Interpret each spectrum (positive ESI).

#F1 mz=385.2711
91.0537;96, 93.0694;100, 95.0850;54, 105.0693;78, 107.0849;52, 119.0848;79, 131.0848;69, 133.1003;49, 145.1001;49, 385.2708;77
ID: Peaks explained: 119.0848 C9H11+, 105.0693 C8H9+, 93.0694 C7H9+, 91.0537 C7H7+. Ion formula C25H37O3+; adduct and structure open. tR 33.1 min.

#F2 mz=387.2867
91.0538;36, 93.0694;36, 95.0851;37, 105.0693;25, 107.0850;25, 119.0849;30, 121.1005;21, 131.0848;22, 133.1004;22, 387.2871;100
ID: Ion formula C25H39O3+; adduct and structure open. May be an in-source fragment. tR 35.2 min.

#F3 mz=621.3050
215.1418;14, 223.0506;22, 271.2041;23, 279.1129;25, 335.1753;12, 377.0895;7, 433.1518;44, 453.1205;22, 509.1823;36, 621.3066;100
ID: Ion C33H51O7P2+, likely [M+H]+ of C33H50O7P2; structure open. Class: Benzene and substituted derivatives. tR 35.5 min.
Chance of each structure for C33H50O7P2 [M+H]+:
- CC(C)(C)c1ccc(OP2OCC3(CO2)COP(=O)(Oc2ccc(C(C)(C)C)cc2C(C)(C)C)OC3)c(C(C)(C)C)c1 0.30
- CC(C)(C)c1ccc(OP2(=O)OCC3(CO2)COP(=O)(c2ccc(C(C)(C)C)cc2C(C)(C)C)OC3)c(C(C)(C)C)c1 (in silico) 0.04
- other 0.66

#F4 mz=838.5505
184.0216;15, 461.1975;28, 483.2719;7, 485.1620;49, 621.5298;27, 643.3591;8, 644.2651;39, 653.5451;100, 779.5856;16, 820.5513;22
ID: Level 3: PS 40:5 | C46H80NO10P | [M+H]+. Only the total of carbons and double bonds is known. tR 35.9 min.

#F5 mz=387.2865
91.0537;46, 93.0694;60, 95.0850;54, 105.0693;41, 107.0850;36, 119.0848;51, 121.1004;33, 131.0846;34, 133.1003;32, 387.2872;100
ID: Main product ions: 119.0848 C9H11+, 95.0850 C7H11+, 93.0694 C7H9+. Ion formula C25H39O3+; adduct and structure open. tR 36.3 min.

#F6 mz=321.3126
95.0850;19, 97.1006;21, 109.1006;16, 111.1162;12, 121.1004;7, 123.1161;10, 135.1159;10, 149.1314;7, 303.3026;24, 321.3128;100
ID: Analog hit: Lactobacillic acid | CCCCCCC1CC1CCCCCCCCCC(=O)O | [M+H-H2O]+ | delta +42.0470 | +C3H6. Ion formula C22H41O+. tR 36.4 min.

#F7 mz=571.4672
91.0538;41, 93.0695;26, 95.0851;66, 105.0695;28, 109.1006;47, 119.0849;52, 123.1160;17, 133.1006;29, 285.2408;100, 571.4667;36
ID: Main product ions: 285.2408 C17H33O3+, 133.1006 C10H13+, 119.0849 C9H11+, 109.1006 C8H13+, 95.0851 C7H11+, 91.0538 C7H7+. Ion formula C37H63O4+; adduct and structure open. Class: Glycerolipids. tR 36.6 min.

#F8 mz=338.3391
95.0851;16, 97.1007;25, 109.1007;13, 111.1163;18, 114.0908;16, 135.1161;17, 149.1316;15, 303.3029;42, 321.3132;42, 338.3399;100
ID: Fragment formulas: 321.3132 C22H41O+, 303.3029 C22H39+. Ion C22H44NO+, likely [M+H]+ of C22H43NO; structure open. Class: Fatty Acyls. tR 36.9 min.

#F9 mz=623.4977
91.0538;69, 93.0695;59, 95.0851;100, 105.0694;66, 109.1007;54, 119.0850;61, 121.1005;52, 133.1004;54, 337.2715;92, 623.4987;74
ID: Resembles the [M+H-H2O]+ spectrum of DG 36:6 (m/z 595.4721); the precursor differs by +C2H4. Ion formula C41H67O4+. Most simply C2H4 more (chain two carbons longer, or two methyls), position undetermined. The scaffold is a hypothesis. tR 37.2 min.

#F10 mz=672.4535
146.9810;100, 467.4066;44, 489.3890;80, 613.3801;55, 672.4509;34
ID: [M+Na]+ of PC 26:0, C34H68NO8P. tR 37.4 min.

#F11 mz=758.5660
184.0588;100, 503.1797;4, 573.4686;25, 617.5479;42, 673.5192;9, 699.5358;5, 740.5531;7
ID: Fragments are those of a phosphatidylethanolamine. Mass fits PE 37:2, C42H80NO8P, as [M+H]+. tR 37.5 min.

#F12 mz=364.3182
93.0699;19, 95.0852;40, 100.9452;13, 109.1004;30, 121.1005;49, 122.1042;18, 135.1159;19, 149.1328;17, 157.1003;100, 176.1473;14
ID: Ion formula C23H42NO2+; adduct and structure open. tR 37.7 min.

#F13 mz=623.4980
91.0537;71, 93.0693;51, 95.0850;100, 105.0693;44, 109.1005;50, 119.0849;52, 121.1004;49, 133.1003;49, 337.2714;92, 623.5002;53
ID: Fragment formulas: 337.2714 C21H37O3+, 119.0849 C9H11+, 109.1005 C8H13+, 95.0850 C7H11+, 93.0693 C7H9+, 91.0537 C7H7+. Ion formula C41H67O4+; adduct and structure open. Class: Glycerolipids. tR 38.2 min.

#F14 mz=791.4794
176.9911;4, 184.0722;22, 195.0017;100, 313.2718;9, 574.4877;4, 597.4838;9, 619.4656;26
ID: Assigned ions: 313.2718 C19H37O3+, 195.0017 C3H9NaO6P+, 176.9911 C3H7NaO5P+. Ion C42H73NaO10P+, likely [M+Na]+ of C42H73O10P; structure open. Class: Glycerophospholipids. tR 38.8 min.

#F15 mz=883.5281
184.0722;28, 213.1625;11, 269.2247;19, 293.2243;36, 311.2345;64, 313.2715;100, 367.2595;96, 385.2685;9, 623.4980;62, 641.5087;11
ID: [M+H]+ of PI 38:6, C47H79O13P. tR 39.9 min.

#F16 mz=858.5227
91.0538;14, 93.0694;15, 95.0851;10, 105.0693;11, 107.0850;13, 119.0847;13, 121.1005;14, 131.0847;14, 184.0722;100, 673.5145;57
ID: PS 42:9, C48H76NO10P, [M+H]+; phosphatidylserine by its class-specific fragments. Sum composition; the individual chains are not resolved. tR 39.9 min.

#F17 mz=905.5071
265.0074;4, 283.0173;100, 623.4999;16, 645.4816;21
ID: [M+Na]+ of PI 38:6, C47H79O13P. tR 40.2 min.

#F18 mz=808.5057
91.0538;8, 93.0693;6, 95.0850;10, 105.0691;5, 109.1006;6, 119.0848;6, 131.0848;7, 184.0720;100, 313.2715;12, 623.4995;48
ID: Level 3: PS 38:6 | C44H74NO10P | [M+H]+. Sum composition; the individual chains are not resolved. tR 41.0 min.

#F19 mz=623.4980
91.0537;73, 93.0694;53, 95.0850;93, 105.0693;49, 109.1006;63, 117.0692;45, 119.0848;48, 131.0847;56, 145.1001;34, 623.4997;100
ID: Peaks explained: 109.1006 C8H13+, 95.0850 C7H11+, 91.0537 C7H7+. Ion C41H67O4+, likely [M+H-H2O]+ of C41H68O5; structure open. Class: Glycerolipids. tR 41.3 min.

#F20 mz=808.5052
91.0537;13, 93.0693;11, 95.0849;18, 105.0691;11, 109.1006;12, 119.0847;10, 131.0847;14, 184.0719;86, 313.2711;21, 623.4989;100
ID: phosphatidylserine; PS 38:6; C44H74NO10P; [M+H]+. Sum composition; the individual chains are not resolved. tR 42.0 min.

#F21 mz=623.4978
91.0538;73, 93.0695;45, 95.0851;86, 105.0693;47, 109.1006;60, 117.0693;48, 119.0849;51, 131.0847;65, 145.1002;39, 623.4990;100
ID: Assigned ions: 95.0851 C7H11+, 91.0538 C7H7+. Ion C41H67O4+, likely [M+H-H2O]+ of C41H68O5; structure open. Class: Glycerolipids. tR 42.3 min.

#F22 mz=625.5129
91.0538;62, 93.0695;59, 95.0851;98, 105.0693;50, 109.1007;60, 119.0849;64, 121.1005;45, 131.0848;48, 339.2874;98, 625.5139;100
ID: Ion C41H69O4+, likely [M+H-H2O]+ of C41H70O5; structure open. Class: Glycerolipids. tR 42.6 min.

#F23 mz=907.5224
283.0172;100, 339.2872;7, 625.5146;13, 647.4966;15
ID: Ion C47H81NaO13P+, likely [M+Na]+ of C47H81O13P; structure open. Class: Glycerophospholipids. tR 42.7 min.

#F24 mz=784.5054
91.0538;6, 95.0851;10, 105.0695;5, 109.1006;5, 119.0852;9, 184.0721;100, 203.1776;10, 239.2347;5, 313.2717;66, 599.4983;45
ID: Level 3: PS 36:4 | C42H74NO10P | [M+H]+. tR 43.3 min.

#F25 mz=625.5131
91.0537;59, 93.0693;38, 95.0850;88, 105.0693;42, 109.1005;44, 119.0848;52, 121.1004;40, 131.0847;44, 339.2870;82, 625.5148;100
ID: Ion C41H69O4+, likely [M+H-H2O]+ of C41H70O5; structure open. Class: Glycerolipids. tR 43.7 min.

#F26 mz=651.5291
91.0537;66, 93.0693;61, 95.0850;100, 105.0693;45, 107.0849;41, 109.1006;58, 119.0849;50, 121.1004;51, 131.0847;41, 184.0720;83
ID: Assigned ions: 95.0850 C7H11+, 91.0537 C7H7+. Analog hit: DG 36:6 | [M+H-H2O]+ | delta +56.0626 | +C4H8. Ion formula C43H71O4+. The formula is firmer than the structure. tR 44.2 min.

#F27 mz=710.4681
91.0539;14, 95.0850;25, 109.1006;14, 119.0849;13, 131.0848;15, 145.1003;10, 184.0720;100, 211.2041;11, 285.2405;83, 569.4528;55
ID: Assigned ions: 285.2405 C17H33O3+, 184.0720 C5H15NO4P+, 95.0850 C7H11+. Ion formula C39H69NO8P+; adduct and structure open. Class: Glycerophospholipids. tR 44.5 min.

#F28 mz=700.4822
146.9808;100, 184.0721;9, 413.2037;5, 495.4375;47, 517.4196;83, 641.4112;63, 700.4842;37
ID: Main product ions: 641.4112 C33H63NaO8P+, 413.2037 C19H35NaO6P+, 146.9808 C2H5NaO4P+. Ion C36H72NNaO8P+, likely [M+Na]+ of C36H72NO8P; structure open. Class: Glycerophospholipids. tR 44.6 min.

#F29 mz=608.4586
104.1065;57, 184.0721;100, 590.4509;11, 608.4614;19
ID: Assigned ions: 590.4509 C32H65NO6P+, 184.0721 C5H15NO4P+, 104.1065 C5H14NO+. [M+H]+ of LPC 24:0, C32H66NO7P (rule-based lipid annotation). tR 44.8 min.

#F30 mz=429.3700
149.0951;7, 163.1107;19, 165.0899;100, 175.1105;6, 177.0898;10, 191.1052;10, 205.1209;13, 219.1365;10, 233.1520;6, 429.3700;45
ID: Ion formula C29H49O2+; adduct and structure open. Class: Prenol lipids. tR 45.1 min.

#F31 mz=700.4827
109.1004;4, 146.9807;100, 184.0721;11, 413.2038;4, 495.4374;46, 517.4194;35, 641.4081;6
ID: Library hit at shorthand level: PC 28:0 | C36H72NO8P | [M+Na]+. Compound class: phosphatidylcholine. tR 45.7 min.

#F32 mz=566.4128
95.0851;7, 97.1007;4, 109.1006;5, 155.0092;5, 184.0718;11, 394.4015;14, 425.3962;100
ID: Ion formula C29H61NO7P+; adduct and structure open. Class: Glycerophospholipids. tR 45.8 min.

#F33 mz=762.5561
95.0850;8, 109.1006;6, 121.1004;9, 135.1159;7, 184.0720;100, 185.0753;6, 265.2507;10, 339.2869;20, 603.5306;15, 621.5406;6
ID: Ion formula C41H81NO9P+; adduct and structure open. Class: Glycerophospholipids. tR 45.9 min.

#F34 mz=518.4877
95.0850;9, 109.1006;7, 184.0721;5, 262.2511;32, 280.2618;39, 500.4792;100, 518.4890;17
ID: Assigned ions: 500.4792 C34H62NO+, 280.2618 C18H34NO+, 262.2511 C18H32N+, 95.0850 C7H11+. Ion formula C34H64NO2+; adduct and structure open. tR 46.0 min.

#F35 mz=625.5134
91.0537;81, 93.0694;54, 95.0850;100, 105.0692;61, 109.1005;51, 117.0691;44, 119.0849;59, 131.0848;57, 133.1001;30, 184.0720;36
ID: Level 4: C41H69O4+. tR 46.3 min.

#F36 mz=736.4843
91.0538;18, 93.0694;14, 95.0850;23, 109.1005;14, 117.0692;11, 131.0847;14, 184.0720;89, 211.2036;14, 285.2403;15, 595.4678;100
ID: Ion formula C41H71NO8P+; adduct and structure open. Class: Glycerophospholipids. tR 47.6 min.

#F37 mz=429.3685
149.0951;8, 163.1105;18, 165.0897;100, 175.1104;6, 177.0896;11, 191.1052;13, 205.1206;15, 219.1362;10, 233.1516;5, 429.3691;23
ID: Ion formula C29H49O2+; adduct and structure open. Class: Prenol lipids. tR 48.2 min.

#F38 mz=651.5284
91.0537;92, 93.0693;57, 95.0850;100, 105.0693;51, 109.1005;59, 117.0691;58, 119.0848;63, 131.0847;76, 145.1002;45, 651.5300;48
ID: Peaks explained: 131.0847 C10H11+, 119.0848 C9H11+, 95.0850 C7H11+, 91.0537 C7H7+. Ion C43H71O4+, likely [M+H-H2O]+ of C43H72O5; structure open. Class: Glycerolipids. tR 48.3 min.

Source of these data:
Organism or sample type: Mus musculus
Study design: Lipidomics of mouse lungs during normal postnatal development, comparing post-natal day 7, day 14 and adult animals. Lipid fractions from a modified Folch extraction were analysed by LC-MS/MS.
Material: lung
Strain: C57BL/6J
Method: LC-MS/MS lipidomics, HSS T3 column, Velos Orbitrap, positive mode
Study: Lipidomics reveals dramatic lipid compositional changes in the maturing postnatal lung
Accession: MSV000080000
